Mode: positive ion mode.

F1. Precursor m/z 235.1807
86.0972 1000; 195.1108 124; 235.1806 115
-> Ion C14H23N2O+, likely [M+H]+ of C14H22N2O; structure open. It comes off at 49 s.
Fragment ions: 86.0972: C5H12N+; 235.1806: C14H23N2O+ (precursor)

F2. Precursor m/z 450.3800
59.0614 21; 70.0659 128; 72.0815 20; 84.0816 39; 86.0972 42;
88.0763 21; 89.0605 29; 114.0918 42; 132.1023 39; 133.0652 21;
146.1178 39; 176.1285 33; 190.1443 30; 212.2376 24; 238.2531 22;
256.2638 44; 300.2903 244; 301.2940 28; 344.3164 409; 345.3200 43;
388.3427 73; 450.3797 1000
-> The ion is C24H52NO6+. It comes off at 57 s.
Fragment ions: 70.0659: C4H8N+; 72.0815: C4H10N+; 84.0816: C5H10N+; 86.0972: C5H12N+; 88.0763: C4H10NO+; 114.0918: C6H12NO+; 132.1023: C6H14NO2+; 133.0652: C9H9O+; 146.1178: C7H16NO2+; 176.1285: C8H18NO3+; 190.1443: C9H20NO3+; 212.2376: C14H30N+; 238.2531: C16H32N+; 256.2638: C16H34NO+; 300.2903: C18H38NO2+; 344.3164: C20H42NO3+; 388.3427: C22H46NO4+ (C2H6O2 lost); 450.3797: C24H52NO6+ (precursor)

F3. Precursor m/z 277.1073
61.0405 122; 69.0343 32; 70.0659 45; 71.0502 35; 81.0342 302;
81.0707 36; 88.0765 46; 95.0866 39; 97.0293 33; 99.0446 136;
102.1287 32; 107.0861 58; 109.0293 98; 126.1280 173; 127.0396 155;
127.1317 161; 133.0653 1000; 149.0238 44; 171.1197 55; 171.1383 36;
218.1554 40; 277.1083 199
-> The ion is C15H17O5+. It comes off at 58 s.
Fragment ions: 81.0342: C5H5O+; 99.0446: C5H7O2+; 107.0861: C8H11+; 109.0293: C6H5O2+; 127.0396: C6H7O3+; 133.0653: C9H9O+; 149.0238: C8H5O3+; 277.1083: C15H17O5+ (precursor)

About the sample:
Sample origin: Homo sapiens
Study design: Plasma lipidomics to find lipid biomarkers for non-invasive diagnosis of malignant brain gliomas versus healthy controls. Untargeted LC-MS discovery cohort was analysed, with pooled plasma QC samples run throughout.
This injection: method: positive mode (ESI+); extract: chloroform/methanol (2:1); material: plasma
Title: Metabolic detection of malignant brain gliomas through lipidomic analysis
